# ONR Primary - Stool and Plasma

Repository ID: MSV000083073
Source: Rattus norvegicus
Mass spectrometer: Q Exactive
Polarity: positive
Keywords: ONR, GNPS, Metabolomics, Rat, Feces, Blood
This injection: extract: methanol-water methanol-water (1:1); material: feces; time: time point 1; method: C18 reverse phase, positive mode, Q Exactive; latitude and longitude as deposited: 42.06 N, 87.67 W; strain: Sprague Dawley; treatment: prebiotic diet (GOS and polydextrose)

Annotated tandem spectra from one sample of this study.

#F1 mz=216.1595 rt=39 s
70.0658 227 C4H8N+
72.0815 68 C4H10N+
84.0814 74 C5H10N+
96.0449 231 C5H6NO+
116.0709 76 C5H10NO2+
121.0650 999 C8H9O+ (C3H13NO2 lost)
142.1226 59 C8H16NO+ (C3H6O2 lost)
160.0969 330 C7H14NO3+ (C4H8 lost)
198.1127 93
216.1596 902 C11H22NO3+ precursor
Composition C11H22NO3+; not identified further.

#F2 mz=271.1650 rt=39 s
70.0658 192 C4H8N+
84.0813 169 C5H10N+
86.0970 244 C5H12N+
112.0760 999 C6H10NO+
114.0916 184 C6H12NO+
122.0604 154 C7H8NO+
140.0706 137 C7H10NO2+
211.1440 135 C11H19N2O2+ (C2H4O2 lost)
225.1598 147 C12H21N2O2+ (CH2O2 lost)
271.1657 181 C13H23N2O4+ precursor
Ion C13H23N2O4+, likely [M+H]+ of C13H22N2O4; structure open.

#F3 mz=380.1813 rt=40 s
70.0658 999 C4H8N+
72.0816 162 C4H10N+
74.0608 130 C3H8NO+
84.0815 351 C5H10N+
86.0970 250 C5H12N+
116.0708 187 C5H10NO2+
120.0811 130 C8H10N+
136.0760 236 C8H10NO+
171.1129 183 C8H15N2O2+
217.1182 228 C9H17N2O4+
Ion C18H26N3O6+, likely [M+H]+ of C18H25N3O6; structure open.
Chance of each structure for C18H25N3O6 [M+H]+: Tyr-Pro-Thr, CC(O)C(NC(=O)C1CCCN1C(=O)C(N)Cc1ccc(O)cc1)C(=O)O, p=0.49 | Thr-Pro-Tyr, CC(O)C(N)C(=O)N1CCCC1C(=O)NC(Cc1ccc(O)cc1)C(=O)O, p=0.04 | other, p=0.47

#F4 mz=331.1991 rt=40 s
70.0658 341 C4H8N+
72.0815 530 C4H10N+
84.0451 191 C4H6NO+
84.0814 433 C5H10N+
86.0970 999 C5H12N+
89.0425 135
116.0710 158 C5H10NO2+
129.1023 282 C6H13N2O+
185.1650 162 C10H21N2O+
186.1243 211 C8H16N3O2+
Ion C14H27N4O5+, likely [M+H]+ of C14H26N4O5; structure open.
Chance of each structure for C14H26N4O5 [M+H]+: Leu-Gln-Ala, CC(C)CC(N)C(=O)NC(CCC(N)=O)C(=O)NC(C)C(=O)O, p=0.16 | Ile-Gln-Ala, CCC(C)C(N)C(=O)NC(CCC(N)=O)C(=O)NC(C)C(=O)O, p=0.06 | other, p=0.78

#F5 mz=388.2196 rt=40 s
70.0658 368 C4H8N+
83.0609 413 C4H7N2+
84.0450 999 C4H6NO+
86.0970 812 C5H12N+
128.0819 369 C5H10N3O+
129.0660 840 C5H9N2O2+
132.1020 385 C6H14NO2+
211.1194 275 C9H15N4O2+
240.0977 784 C10H14N3O4+
370.2086 659 C16H28N5O5+ (H2O lost)
Ion C16H30N5O6+, likely [M+H]+ of C16H29N5O6; structure open.

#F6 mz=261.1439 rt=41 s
84.0450 380 C4H6NO+
84.0813 553 C5H10N+
86.0970 999 C5H12N+
129.1024 418 C6H13N2O+
130.0864 319 C6H12NO2+
132.1019 384 C6H14NO2+
147.1129 420 C6H15N2O2+
197.1286 445 C10H17N2O2+ (CH2O2 + H2O lost)
214.1437 208
243.1328 240
Ion C11H21N2O5+, likely [M+H]+ of C11H20N2O5; structure open.
Chance of each structure for C11H20N2O5 [M+H]+: Glu-Leu, CC(C)CC(NC(=O)C(N)CCC(=O)O)C(=O)O, p=0.18 | glutamylisoleucine, CCC(C)C(NC(=O)C(N)CCC(=O)O)C(=O)O, p=0.10 | other, p=0.72

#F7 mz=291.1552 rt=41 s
70.0659 240 C4H8N+
84.0815 254 C5H10N+
86.0606 999 C4H8NO+
86.0970 436 C5H12N+
102.0555 151 C4H8NO2+
120.0810 153 C8H10N+
131.0817 321 C5H11N2O2+
132.0655 819 C5H10NO3+
132.1022 218 C6H14NO2+
159.0764 185 C6H11N2O3+
Ion C12H23N2O6+, likely [M+H]+ of C12H22N2O6; structure open.

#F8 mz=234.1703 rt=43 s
70.0658 65 C4H8N+
72.0815 60 C4H10N+
74.0607 347 C3H8NO+
84.0814 132 C5H10N+
86.0970 191 C5H12N+
120.0810 117 C8H10N+
132.1021 79 C6H14NO2+
133.0763 84
160.0970 193 C7H14NO3+ (C4H10O lost)
216.1595 999 C11H22NO3+ (H2O lost)
Ion C11H24NO4+, likely [M+H]+ of C11H23NO4; structure open.

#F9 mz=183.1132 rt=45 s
70.0659 310 C4H8N+
84.0813 151 C5H10N+ (C4H5NO2 lost)
109.0763 402 C6H9N2+ (C3H6O2 lost)
116.0706 235 C5H10NO2+ (C4H5N lost)
123.0919 337 C7H11N2+ (C2H4O2 lost)
136.0758 195 C8H10NO+ (CH5NO lost)
139.0869 151 C7H11N2O+ (C2H4O lost)
147.0916 299 C9H11N2+ (2 H2O lost)
165.1024 999 C9H13N2O+ (H2O lost)
183.1131 982 C9H15N2O2+ precursor
Composition C9H15N2O2+; not identified further.

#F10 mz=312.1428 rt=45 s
70.0658 999 C4H8N+
84.0813 475 C5H10N+
104.0533 283
116.0708 246 C5H10NO2+
136.0757 442 C8H10NO+
169.1335 480
197.1280 281
248.1275 379 C14H18NO3+ (CH2O2 + H2O lost)
276.1218 450
294.1323 387
Ion C15H22NO6+, likely [M+H]+ of C15H21NO6; structure open.

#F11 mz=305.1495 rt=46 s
70.0660 403 C4H8N+
72.0816 291 C4H10N+
84.0813 542 C5H10N+
86.0968 614 C5H12N+
101.0603 473 C5H9O2+
132.1020 321 C6H14NO2+
159.1124 459 C7H15N2O2+
187.0868 779 C11H11N2O+
245.1280 524 C14H17N2O2+ (C2H4O2 lost)
305.1497 999 C16H21N2O4+ precursor
Best ion formula, uncertain: C16H21N2O4+. This ion alone may not settle the call.

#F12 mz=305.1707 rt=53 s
84.0814 92 C5H10N+
86.0970 167 C5H12N+
100.0762 999 C5H10NO+
116.0709 83 C5H10NO2+
132.1021 161 C6H14NO2+
145.0974 64 C6H13N2O2+
146.0812 648 C6H12NO3+
187.0867 60 C11H11N2O+
259.1653 272 C12H23N2O4+ (CH2O2 lost)
287.1604 64 C13H23N2O5+ (H2O lost)
Ion C13H25N2O6+, likely [M+H]+ of C13H24N2O6; structure open.
Chance of each structure for C13H24N2O6 [M+H]+: CCC(C)C(NC(=O)C(NC(C)C(=O)O)C(C)O)C(=O)O (in silico), p=0.05 | CCC(C)C(NC(=O)C(C)NC(C(=O)O)C(C)O)C(=O)O (in silico), p=0.05 | other, p=0.90

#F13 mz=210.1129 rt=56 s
70.0657 177 C4H8N+
84.0814 309 C5H10N+
89.0425 166
110.0602 181 C6H8NO+
134.0966 154 C9H12N+ (C2H4O3 lost)
140.0339 126 C6H6NO3+ (C5H10 lost)
164.1067 337 C10H14NO+ (CH2O2 lost)
192.1015 402 C11H14NO2+ (H2O lost)
193.1336 144
210.1124 999 C11H16NO3+ precursor
Best ion formula, uncertain: C11H16NO3+.

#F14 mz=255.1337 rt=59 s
70.0659 393 C4H8N+
84.0814 883 C5H10N+
105.0704 394 C8H9+
134.0965 999 C9H12N+
140.0341 438 C6H6NO3+
154.0499 391 C7H8NO3+
191.0821 517 C10H11N2O2+ (C2H8O2 lost)
192.1019 419 C11H14NO2+ (CH5NO2 lost)
236.1277 444
255.1335 590 C12H19N2O4+ precursor
Composition C12H19N2O4+; not identified further.
Chance of each structure for C12H18N2O4 [M+H]+: Pyridosine, Cc1cc(=O)c(O)cn1CCCCC(N)C(=O)O, p=0.08 | Furosine, NC(CCCCNCC(=O)c1ccco1)C(=O)O, p=0.06 | other, p=0.86

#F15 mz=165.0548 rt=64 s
91.0547 38
109.0652 56 C7H9O+ (C2O2 lost)
119.0490 87 C8H7O+ (CH2O2 lost)
120.0810 254
122.0606 45
123.0443 335 C7H7O2+ (C2H2O lost)
137.0598 999 C8H9O2+ (CO lost)
146.0603 37
148.1121 54
165.0547 642 C9H9O3+ precursor
Precursor ion composition C9H9O3+; no structure assigned.

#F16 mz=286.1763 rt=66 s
70.0658 999 C4H8N+
72.0815 222 C4H10N+
84.0813 333 C5H10N+
86.0971 676 C5H12N+
116.0710 154 C5H10NO2+
127.0505 147 C5H7N2O2+
127.0870 417 C6H11N2O+
155.0814 266 C7H11N2O2+
240.1336 123 C11H18N3O3+ (C2H6O lost)
286.1758 193 C13H24N3O4+ precursor
Ion C13H24N3O4+, likely [M+H]+ of C13H23N3O4; structure open.
Chance of each structure for C13H23N3O4 [M+H]+: Gly-Pro-Ile, CCC(C)C(NC(=O)C1CCCN1C(=O)CN)C(=O)O, p=0.15 | Gly-Pro-Leu, CC(C)CC(NC(=O)C1CCCN1C(=O)CN)C(=O)O, p=0.10 | other, p=0.75

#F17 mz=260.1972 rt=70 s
84.0449 231 C4H6NO+
84.0814 903 C5H10N+
86.0970 999 C5H12N+
129.1023 580 C6H13N2O+
130.0861 444 C6H12NO2+
132.1020 254 C6H14NO2+
147.1128 736 C6H15N2O2+
188.0709 605
232.0718 490
260.1971 379 C12H26N3O3+ precursor
Ion C12H26N3O3+, likely [M+H]+ of C12H25N3O3; structure open. Likely class: Carboxylic acids and derivatives.

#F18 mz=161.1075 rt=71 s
72.0815 150 C4H10N+ (C6H3N lost)
80.0500 57 C5H6N+ (C5H7N lost)
84.0450 94
84.0814 253 C5H10N+ (C5H3N lost)
134.0605 81
134.0966 999 C9H12N+ (HCN lost)
144.0448 72
144.0809 762 C10H10N+ (NH3 lost)
145.0841 89
161.1073 413 C10H13N2+ precursor
Ion C10H13N2+, likely [M+H]+ of C10H12N2; structure open.
Chance of each structure for C10H12N2 [M+H]+: Anatabine, C1=CCC(c2cccnc2)NC1, p=0.13 | Tryptamine, NCCc1c[nH]c2ccccc12, p=0.09 | other, p=0.78

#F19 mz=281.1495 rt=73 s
69.0706 43 C5H9+
70.0658 68 C4H8N+
72.0815 74 C4H10N+
84.0812 177 C5H10N+
86.0970 460 C5H12N+
120.0812 99 C8H10N+
129.1018 52 C6H13N2O+
147.0916 311 C9H11N2+
235.1089 42 C12H15N2O3+ (C2H6O lost)
281.1501 999 C14H21N2O4+ precursor
Composition C14H21N2O4+; not identified further.

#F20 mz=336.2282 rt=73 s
70.0658 248 C4H8N+
72.0815 162 C4H10N+
84.0813 230 C5H10N+
86.0971 227 C5H12N+
107.0494 91 C7H7O+
123.0794 418 C6H9N3+•
188.0699 85
206.1178 999 C12H16NO2+
276.1356 87
336.2274 615 C18H30N3O3+ precursor
Best ion formula, uncertain: C18H30N3O3+.
Chance of each structure for C18H29N3O3 [M+H]+: CC(=O)NCCCCNCCCNC(=O)CCc1ccc(O)cc1 (in silico), p=0.17 | other, p=0.83
